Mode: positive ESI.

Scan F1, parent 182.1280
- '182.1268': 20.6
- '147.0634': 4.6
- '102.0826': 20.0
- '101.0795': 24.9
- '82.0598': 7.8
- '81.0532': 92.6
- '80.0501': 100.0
Unknown. RT 63 s.

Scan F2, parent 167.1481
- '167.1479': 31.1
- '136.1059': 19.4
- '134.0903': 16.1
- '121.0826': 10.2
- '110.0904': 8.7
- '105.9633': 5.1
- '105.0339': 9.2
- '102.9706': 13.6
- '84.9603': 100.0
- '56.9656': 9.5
Unknown. RT 56 s.

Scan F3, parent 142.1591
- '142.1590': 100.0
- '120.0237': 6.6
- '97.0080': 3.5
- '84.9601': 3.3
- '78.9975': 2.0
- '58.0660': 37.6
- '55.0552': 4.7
The ion is C9H20N+. RT 55 s.
Peak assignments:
  55.0552 C4H7+ loss of C5H13N
  58.0660 C3H8N+ loss of C6H12
  142.1590 C9H20N+ (precursor)

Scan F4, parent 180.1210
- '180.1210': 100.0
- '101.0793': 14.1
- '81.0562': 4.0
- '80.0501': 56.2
Not annotated. RT 68 s.

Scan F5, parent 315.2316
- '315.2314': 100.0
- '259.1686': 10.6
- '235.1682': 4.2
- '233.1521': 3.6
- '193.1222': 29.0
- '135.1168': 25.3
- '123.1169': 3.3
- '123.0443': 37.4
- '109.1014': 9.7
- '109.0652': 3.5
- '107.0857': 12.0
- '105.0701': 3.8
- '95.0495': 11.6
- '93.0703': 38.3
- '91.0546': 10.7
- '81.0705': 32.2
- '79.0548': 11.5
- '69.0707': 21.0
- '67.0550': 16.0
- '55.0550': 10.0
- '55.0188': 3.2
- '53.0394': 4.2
Ion C21H31O2+, likely [M+H]+ of C21H30O2; structure open. RT 60 s.
Structure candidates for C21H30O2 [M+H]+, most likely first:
  0.16 delta9-Tetrahydrocannabinol, CCCCCc1cc(O)c2c(c1)OC(C)(C)C1CCC(C)=CC21
  0.14 Cannabidiol, C=C(C)C1CCC(C)=CC1c1c(O)cc(CCCCC)cc1O
  0.04 C=C(C)C1CC(C)C=CC1c1c(O)cc(CCCCC)cc1O
  0.04 C=C(C)C1CCC=C(C)C1c1c(O)cc(CCCCC)cc1O
  0.62 not listed
Peak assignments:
  53.0394 C4H5+
  55.0188 C3H3O+
  55.0550 C4H7+
  67.0550 C5H7+
  69.0707 C5H9+
  79.0548 C6H7+
  81.0705 C6H9+
  91.0546 C7H7+
  93.0703 C7H9+
  95.0495 C6H7O+
  105.0701 C8H9+
  107.0857 C8H11+
  109.0652 C7H9O+
  109.1014 C8H13+
  123.0443 C7H7O2+
  123.1169 C9H15+
  135.1168 C10H15+
  193.1222 C12H17O2+
  315.2314 C21H31O2+ (precursor)

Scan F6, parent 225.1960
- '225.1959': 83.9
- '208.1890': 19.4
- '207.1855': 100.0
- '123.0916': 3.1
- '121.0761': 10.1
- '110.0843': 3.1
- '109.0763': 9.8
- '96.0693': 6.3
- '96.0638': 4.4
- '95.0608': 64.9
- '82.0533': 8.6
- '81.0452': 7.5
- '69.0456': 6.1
Ion C13H25N2O+, likely [M+H]+ of C13H24N2O; structure open. RT 49 s.
Structure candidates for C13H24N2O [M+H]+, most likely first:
  0.31 1-(1H-imidazol-2-yl)decan-1-ol, CCCCCCCCCC(O)c1ncc[nH]1
  0.69 not listed
Peak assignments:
  69.0456 C3H5N2+
  81.0452 C4H5N2+
  95.0608 C5H7N2+
  109.0763 C6H9N2+
  121.0761 C7H9N2+
  207.1855 C13H23N2+ loss of H2O
  225.1959 C13H25N2O+ (precursor)

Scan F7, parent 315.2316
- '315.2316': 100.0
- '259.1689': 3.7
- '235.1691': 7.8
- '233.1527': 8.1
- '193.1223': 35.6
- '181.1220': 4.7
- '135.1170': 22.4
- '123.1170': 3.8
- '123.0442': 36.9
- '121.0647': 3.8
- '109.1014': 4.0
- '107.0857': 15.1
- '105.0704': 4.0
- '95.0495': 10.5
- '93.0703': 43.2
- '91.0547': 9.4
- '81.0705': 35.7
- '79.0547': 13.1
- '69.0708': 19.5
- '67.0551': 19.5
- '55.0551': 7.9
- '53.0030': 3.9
Ion C21H31O2+, likely [M+H]+ of C21H30O2; structure open. RT 40 s.
Structure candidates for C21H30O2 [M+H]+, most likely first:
  0.16 delta9-Tetrahydrocannabinol, CCCCCc1cc(O)c2c(c1)OC(C)(C)C1CCC(C)=CC21
  0.14 Cannabidiol, C=C(C)C1CCC(C)=CC1c1c(O)cc(CCCCC)cc1O
  0.04 C=C(C)C1CC(C)C=CC1c1c(O)cc(CCCCC)cc1O
  0.04 C=C(C)C1CCC=C(C)C1c1c(O)cc(CCCCC)cc1O
  0.62 not listed
Peak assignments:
  53.0030 C3HO+
  55.0551 C4H7+
  67.0551 C5H7+
  69.0708 C5H9+
  79.0547 C6H7+
  81.0705 C6H9+
  91.0547 C7H7+
  93.0703 C7H9+
  95.0495 C6H7O+
  105.0704 C8H9+
  107.0857 C8H11+
  109.1014 C8H13+
  121.0647 C8H9O+
  123.0442 C7H7O2+
  123.1170 C9H15+
  135.1170 C10H15+
  181.1220 C11H17O2+
  193.1223 C12H17O2+
  235.1691 C15H23O2+ loss of C6H8
  259.1689 C17H23O2+ loss of C4H8
  315.2316 C21H31O2+ (precursor)

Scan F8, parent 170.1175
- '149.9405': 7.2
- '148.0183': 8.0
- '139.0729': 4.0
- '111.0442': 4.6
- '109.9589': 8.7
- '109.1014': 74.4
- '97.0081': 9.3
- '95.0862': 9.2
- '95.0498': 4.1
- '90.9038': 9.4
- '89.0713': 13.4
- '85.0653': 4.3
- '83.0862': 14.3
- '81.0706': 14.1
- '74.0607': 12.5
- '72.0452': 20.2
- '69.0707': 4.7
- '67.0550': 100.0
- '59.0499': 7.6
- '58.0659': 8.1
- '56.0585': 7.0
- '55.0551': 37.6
The ion is C9H16NO2+. RT 54 s.
Peak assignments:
  55.0551 C4H7+
  58.0659 C3H8N+
  59.0499 C3H7O+
  67.0550 C5H7+
  69.0707 C5H9+
  72.0452 C3H6NO+ loss of C6H10O
  74.0607 C3H8NO+ loss of C6H8O
  81.0706 C6H9+ loss of C3H7NO2
  83.0862 C6H11+ loss of C3H5NO2
  85.0653 C5H9O+ loss of C4H7NO
  95.0498 C6H7O+ loss of C3H9NO
  95.0862 C7H11+ loss of C2H5NO2
  109.1014 C8H13+ loss of CH3NO2
  111.0442 C6H7O2+ loss of C3H9N

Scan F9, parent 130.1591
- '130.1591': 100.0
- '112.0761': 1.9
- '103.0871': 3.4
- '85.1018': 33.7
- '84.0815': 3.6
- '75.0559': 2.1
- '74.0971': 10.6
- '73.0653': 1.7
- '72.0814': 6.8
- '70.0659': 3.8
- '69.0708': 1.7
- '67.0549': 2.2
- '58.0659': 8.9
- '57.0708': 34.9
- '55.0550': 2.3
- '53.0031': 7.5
The ion is C8H20N+. Class: Organonitrogen compounds. RT 41 s.
Peak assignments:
  55.0550 C4H7+ loss of C4H13N
  57.0708 C4H9+ loss of C4H11N
  58.0659 C3H8N+ loss of C5H12
  69.0708 C5H9+ loss of C3H11N
  72.0814 C4H10N+ loss of C4H10
  74.0971 C4H12N+ loss of C4H8
  85.1018 C6H13+ loss of C2H7N
  130.1591 C8H20N+ (precursor)

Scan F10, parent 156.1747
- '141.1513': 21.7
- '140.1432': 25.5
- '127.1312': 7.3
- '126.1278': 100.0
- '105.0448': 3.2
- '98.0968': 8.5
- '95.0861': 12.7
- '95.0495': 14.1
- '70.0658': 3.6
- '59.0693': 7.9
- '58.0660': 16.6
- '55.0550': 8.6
The ion is C10H22N+. RT 49 s.
Peak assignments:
  55.0550 C4H7+
  58.0660 C3H8N+ loss of C7H14
  98.0968 C6H12N+ loss of C4H10
  126.1278 C8H16N+ loss of C2H6
  140.1432 C9H18N+ loss of CH4

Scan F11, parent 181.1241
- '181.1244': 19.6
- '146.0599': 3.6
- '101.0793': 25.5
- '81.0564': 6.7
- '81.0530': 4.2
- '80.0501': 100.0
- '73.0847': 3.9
No annotation. RT 62 s.

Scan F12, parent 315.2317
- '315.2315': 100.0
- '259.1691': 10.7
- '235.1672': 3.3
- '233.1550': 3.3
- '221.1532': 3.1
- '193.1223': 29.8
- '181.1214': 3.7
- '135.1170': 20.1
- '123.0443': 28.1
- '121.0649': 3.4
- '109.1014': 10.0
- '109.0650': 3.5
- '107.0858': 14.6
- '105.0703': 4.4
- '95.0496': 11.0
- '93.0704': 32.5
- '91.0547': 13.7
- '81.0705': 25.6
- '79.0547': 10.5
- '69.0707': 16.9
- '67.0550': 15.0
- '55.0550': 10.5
Ion C21H31O2+, likely [M+H]+ of C21H30O2; structure open. RT 50 s.
Structure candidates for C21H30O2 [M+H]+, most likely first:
  0.16 delta9-Tetrahydrocannabinol, CCCCCc1cc(O)c2c(c1)OC(C)(C)C1CCC(C)=CC21
  0.14 Cannabidiol, C=C(C)C1CCC(C)=CC1c1c(O)cc(CCCCC)cc1O
  0.04 C=C(C)C1CC(C)C=CC1c1c(O)cc(CCCCC)cc1O
  0.04 C=C(C)C1CCC=C(C)C1c1c(O)cc(CCCCC)cc1O
  0.62 not listed
Peak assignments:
  55.0550 C4H7+
  67.0550 C5H7+
  69.0707 C5H9+
  79.0547 C6H7+
  81.0705 C6H9+
  91.0547 C7H7+
  93.0704 C7H9+
  95.0496 C6H7O+
  105.0703 C8H9+
  107.0858 C8H11+
  109.0650 C7H9O+
  109.1014 C8H13+
  121.0649 C8H9O+
  123.0443 C7H7O2+
  135.1170 C10H15+
  193.1223 C12H17O2+
  221.1532 C14H21O2+ loss of C7H10
  233.1550 C15H21O2+ loss of C6H10
  259.1691 C17H23O2+ loss of C4H8
  315.2315 C21H31O2+ (precursor)

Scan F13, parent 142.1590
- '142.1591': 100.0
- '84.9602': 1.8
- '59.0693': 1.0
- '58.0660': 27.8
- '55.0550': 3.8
The ion is C9H20N+. RT 46 s.
Peak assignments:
  55.0550 C4H7+ loss of C5H13N
  58.0660 C3H8N+ loss of C6H12
  142.1591 C9H20N+ (precursor)

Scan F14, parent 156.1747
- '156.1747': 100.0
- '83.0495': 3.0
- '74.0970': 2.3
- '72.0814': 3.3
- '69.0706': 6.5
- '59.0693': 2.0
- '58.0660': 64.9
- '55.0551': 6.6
The ion is C10H22N+. RT 49 s.
Peak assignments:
  55.0551 C4H7+
  58.0660 C3H8N+ loss of C7H14
  69.0706 C5H9+ loss of C5H13N
  72.0814 C4H10N+ loss of C6H12
  156.1747 C10H22N+ (precursor)

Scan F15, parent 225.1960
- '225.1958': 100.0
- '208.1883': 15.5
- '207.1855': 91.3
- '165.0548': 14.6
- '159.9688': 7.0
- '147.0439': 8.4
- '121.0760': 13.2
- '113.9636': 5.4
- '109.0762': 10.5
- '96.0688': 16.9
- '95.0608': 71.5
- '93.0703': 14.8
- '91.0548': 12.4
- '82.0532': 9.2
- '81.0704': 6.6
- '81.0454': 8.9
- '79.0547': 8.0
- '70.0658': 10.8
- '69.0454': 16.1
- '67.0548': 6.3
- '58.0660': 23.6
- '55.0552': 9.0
Ion C13H25N2O+, likely [M+H]+ of C13H24N2O; structure open. RT 68 s.
Structure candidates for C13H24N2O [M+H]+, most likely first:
  0.31 1-(1H-imidazol-2-yl)decan-1-ol, CCCCCCCCCC(O)c1ncc[nH]1
  0.69 not listed
Peak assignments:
  55.0552 C4H7+
  58.0660 C3H8N+
  67.0548 C5H7+
  69.0454 C3H5N2+
  70.0658 C4H8N+
  79.0547 C6H7+
  81.0454 C4H5N2+
  81.0704 C6H9+
  91.0548 C7H7+
  93.0703 C7H9+
  95.0608 C5H7N2+
  109.0762 C6H9N2+
  121.0760 C7H9N2+
  207.1855 C13H23N2+ loss of H2O
  225.1958 C13H25N2O+ (precursor)

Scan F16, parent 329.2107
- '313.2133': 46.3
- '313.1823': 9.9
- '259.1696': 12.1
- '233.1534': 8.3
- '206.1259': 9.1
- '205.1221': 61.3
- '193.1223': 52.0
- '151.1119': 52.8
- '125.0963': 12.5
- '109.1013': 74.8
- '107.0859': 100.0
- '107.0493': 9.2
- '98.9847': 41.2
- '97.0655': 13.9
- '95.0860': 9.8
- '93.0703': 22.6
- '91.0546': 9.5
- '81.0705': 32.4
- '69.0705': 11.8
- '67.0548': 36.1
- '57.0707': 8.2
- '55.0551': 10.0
The ion is C21H29O3+. RT 56 s.
Peak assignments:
  55.0551 C4H7+
  57.0707 C4H9+
  67.0548 C5H7+
  69.0705 C5H9+
  81.0705 C6H9+
  91.0546 C7H7+
  93.0703 C7H9+
  95.0860 C7H11+
  97.0655 C6H9O+
  107.0493 C7H7O+
  107.0859 C8H11+
  109.1013 C8H13+
  125.0963 C8H13O+
  151.1119 C10H15O+
  193.1223 C12H17O2+
  205.1221 C13H17O2+
  233.1534 C15H21O2+ loss of C6H8O
  259.1696 C17H23O2+ loss of C4H6O

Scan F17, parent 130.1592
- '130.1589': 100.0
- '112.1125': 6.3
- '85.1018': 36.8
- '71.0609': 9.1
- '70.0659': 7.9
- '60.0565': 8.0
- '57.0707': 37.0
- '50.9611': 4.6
The ion is C8H20N+. Class: Organonitrogen compounds. RT 50 s.
Peak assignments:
  57.0707 C4H9+ loss of C4H11N
  85.1018 C6H13+ loss of C2H7N
  130.1589 C8H20N+ (precursor)

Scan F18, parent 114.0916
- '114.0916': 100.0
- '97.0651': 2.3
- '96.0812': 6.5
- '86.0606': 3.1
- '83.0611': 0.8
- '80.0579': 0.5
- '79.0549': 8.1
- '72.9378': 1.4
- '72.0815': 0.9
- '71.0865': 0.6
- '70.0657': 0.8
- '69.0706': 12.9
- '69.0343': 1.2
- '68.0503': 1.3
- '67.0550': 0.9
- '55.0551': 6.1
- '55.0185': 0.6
The ion is C6H12NO+. RT 61 s.
Peak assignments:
  55.0185 C3H3O+ loss of C3H9N
  55.0551 C4H7+ loss of C2H5NO
  67.0550 C5H7+ loss of CH5NO
  68.0503 C4H6N+ loss of C2H6O
  69.0343 C4H5O+ loss of C2H7N
  69.0706 C5H9+ loss of CH3NO
  70.0657 C4H8N+ loss of C2H4O
  71.0865 C5H11+ loss of HNCO
  72.0815 C4H10N+ loss of C2H2O
  79.0549 C6H7+ loss of H2O + NH3
  86.0606 C4H8NO+ loss of C2H4
  96.0812 C6H10N+ loss of H2O
  97.0651 C6H9O+ loss of NH3
  114.0916 C6H12NO+ (precursor)

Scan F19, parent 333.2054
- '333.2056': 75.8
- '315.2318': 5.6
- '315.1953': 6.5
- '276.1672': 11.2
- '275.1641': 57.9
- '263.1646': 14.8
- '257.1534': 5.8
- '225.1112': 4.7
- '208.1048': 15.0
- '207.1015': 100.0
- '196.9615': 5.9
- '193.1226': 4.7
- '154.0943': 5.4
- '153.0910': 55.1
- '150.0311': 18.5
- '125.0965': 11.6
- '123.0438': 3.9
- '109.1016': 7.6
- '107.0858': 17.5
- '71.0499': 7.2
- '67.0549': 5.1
Ion C20H29O4+, likely [M+H]+ of C20H28O4; structure open. Class: Benzopyrans. RT 45 s.
Structure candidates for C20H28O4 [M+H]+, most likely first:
  0.53 Cannabichromanon, CCCCCc1cc(O)c2c(c1)OC(C)(C)C(CCC(C)=O)C2=O
  0.47 not listed
Peak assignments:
  67.0549 C5H7+
  71.0499 C4H7O+
  107.0858 C8H11+
  109.1016 C8H13+
  125.0965 C8H13O+
  150.0311 C8H6O3+•
  153.0910 C9H13O2+
  193.1226 C12H17O2+
  207.1015 C12H15O3+
  257.1534 C17H21O2+ loss of C3H8O2
  263.1646 C16H23O3+ loss of C4H6O
  275.1641 C17H23O3+ loss of C3H6O
  315.1953 C20H27O3+ loss of H2O
  333.2056 C20H29O4+ (precursor)

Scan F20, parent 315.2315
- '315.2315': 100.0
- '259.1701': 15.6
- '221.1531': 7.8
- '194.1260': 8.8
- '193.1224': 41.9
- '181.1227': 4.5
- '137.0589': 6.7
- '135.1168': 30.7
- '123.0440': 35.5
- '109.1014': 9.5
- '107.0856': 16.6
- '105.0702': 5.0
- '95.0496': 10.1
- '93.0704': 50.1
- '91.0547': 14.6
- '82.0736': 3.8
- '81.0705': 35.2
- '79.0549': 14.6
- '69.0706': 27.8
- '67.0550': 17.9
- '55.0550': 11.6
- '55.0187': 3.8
Ion C21H31O2+, likely [M+H]+ of C21H30O2; structure open. RT 53 s.
Structure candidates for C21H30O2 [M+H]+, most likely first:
  0.16 delta9-Tetrahydrocannabinol, CCCCCc1cc(O)c2c(c1)OC(C)(C)C1CCC(C)=CC21
  0.14 Cannabidiol, C=C(C)C1CCC(C)=CC1c1c(O)cc(CCCCC)cc1O
  0.04 C=C(C)C1CC(C)C=CC1c1c(O)cc(CCCCC)cc1O
  0.04 C=C(C)C1CCC=C(C)C1c1c(O)cc(CCCCC)cc1O
  0.62 not listed
Peak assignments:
  55.0187 C3H3O+
  55.0550 C4H7+
  67.0550 C5H7+
  69.0706 C5H9+
  79.0549 C6H7+
  81.0705 C6H9+
  91.0547 C7H7+
  93.0704 C7H9+
  95.0496 C6H7O+
  105.0702 C8H9+
  107.0856 C8H11+
  109.1014 C8H13+
  123.0440 C7H7O2+
  135.1168 C10H15+
  181.1227 C11H17O2+
  193.1224 C12H17O2+
  221.1531 C14H21O2+ loss of C7H10
  259.1701 C17H23O2+ loss of C4H8
  315.2315 C21H31O2+ (precursor)

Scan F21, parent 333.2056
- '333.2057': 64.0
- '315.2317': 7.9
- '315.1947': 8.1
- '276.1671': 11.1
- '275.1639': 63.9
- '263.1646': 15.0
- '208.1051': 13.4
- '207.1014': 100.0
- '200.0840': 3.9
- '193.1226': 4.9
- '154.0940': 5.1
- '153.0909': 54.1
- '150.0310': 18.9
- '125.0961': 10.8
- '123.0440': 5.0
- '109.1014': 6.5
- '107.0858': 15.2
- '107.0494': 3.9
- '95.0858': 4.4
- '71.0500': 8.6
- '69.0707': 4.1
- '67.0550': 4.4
Ion C20H29O4+, likely [M+H]+ of C20H28O4; structure open. Class: Benzopyrans. RT 55 s.
Structure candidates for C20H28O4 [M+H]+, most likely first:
  0.53 Cannabichromanon, CCCCCc1cc(O)c2c(c1)OC(C)(C)C(CCC(C)=O)C2=O
  0.47 not listed
Peak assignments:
  67.0550 C5H7+
  69.0707 C5H9+
  71.0500 C4H7O+
  95.0858 C7H11+
  107.0858 C8H11+
  109.1014 C8H13+
  123.0440 C7H7O2+
  125.0961 C8H13O+
  150.0310 C8H6O3+•
  153.0909 C9H13O2+
  193.1226 C12H17O2+
  207.1014 C12H15O3+
  263.1646 C16H23O3+ loss of C4H6O
  275.1639 C17H23O3+ loss of C3H6O
  333.2057 C20H29O4+ (precursor)

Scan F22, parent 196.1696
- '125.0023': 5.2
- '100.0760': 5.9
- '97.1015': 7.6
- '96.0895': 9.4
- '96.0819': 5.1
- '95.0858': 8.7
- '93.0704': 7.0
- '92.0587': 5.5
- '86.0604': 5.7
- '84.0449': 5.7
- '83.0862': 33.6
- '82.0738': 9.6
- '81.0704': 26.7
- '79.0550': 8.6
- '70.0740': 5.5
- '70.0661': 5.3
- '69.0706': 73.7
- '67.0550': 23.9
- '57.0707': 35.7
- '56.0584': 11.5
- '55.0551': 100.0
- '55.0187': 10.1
The ion is C12H22NO+. RT 40 s.
Peak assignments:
  55.0187 C3H3O+
  55.0551 C4H7+
  57.0707 C4H9+
  67.0550 C5H7+
  69.0706 C5H9+
  70.0661 C4H8N+
  79.0550 C6H7+
  81.0704 C6H9+
  83.0862 C6H11+
  84.0449 C4H6NO+
  86.0604 C4H8NO+
  93.0704 C7H9+
  95.0858 C7H11+
  96.0819 C6H10N+
  97.1015 C7H13+ loss of C5H9NO
  100.0760 C5H10NO+ loss of C7H12

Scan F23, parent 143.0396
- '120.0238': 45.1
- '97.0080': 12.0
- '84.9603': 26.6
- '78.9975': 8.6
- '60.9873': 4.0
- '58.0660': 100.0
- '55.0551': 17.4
Unassigned. RT 57 s.

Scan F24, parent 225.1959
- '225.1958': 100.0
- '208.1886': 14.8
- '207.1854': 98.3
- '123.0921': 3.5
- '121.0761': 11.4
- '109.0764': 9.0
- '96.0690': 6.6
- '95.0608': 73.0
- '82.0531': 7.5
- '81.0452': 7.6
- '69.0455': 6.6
Ion C13H25N2O+, likely [M+H]+ of C13H24N2O; structure open. RT 49 s.
Structure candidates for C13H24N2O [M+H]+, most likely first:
  0.31 1-(1H-imidazol-2-yl)decan-1-ol, CCCCCCCCCC(O)c1ncc[nH]1
  0.69 not listed
Peak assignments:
  69.0455 C3H5N2+
  81.0452 C4H5N2+
  95.0608 C5H7N2+
  109.0764 C6H9N2+
  121.0761 C7H9N2+
  207.1854 C13H23N2+ loss of H2O
  225.1958 C13H25N2O+ (precursor)

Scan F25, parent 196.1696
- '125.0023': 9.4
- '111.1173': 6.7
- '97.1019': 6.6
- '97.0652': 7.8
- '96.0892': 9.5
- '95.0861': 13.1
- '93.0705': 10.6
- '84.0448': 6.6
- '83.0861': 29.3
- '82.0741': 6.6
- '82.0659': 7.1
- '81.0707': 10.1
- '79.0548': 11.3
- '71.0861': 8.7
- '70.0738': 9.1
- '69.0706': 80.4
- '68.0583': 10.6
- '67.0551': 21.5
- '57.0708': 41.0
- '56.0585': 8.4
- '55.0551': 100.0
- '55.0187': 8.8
The ion is C12H22NO+. RT 60 s.
Peak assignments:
  55.0187 C3H3O+
  55.0551 C4H7+
  57.0708 C4H9+
  67.0551 C5H7+
  69.0706 C5H9+
  71.0861 C5H11+
  79.0548 C6H7+
  81.0707 C6H9+
  82.0659 C5H8N+
  83.0861 C6H11+
  84.0448 C4H6NO+
  93.0705 C7H9+
  95.0861 C7H11+
  97.0652 C6H9O+ loss of C6H13N
  97.1019 C7H13+ loss of C5H9NO
  111.1173 C8H15+ loss of C4H7NO

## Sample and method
Source given for the study: Water
This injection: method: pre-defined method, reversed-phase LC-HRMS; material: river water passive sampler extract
Keywords: Network
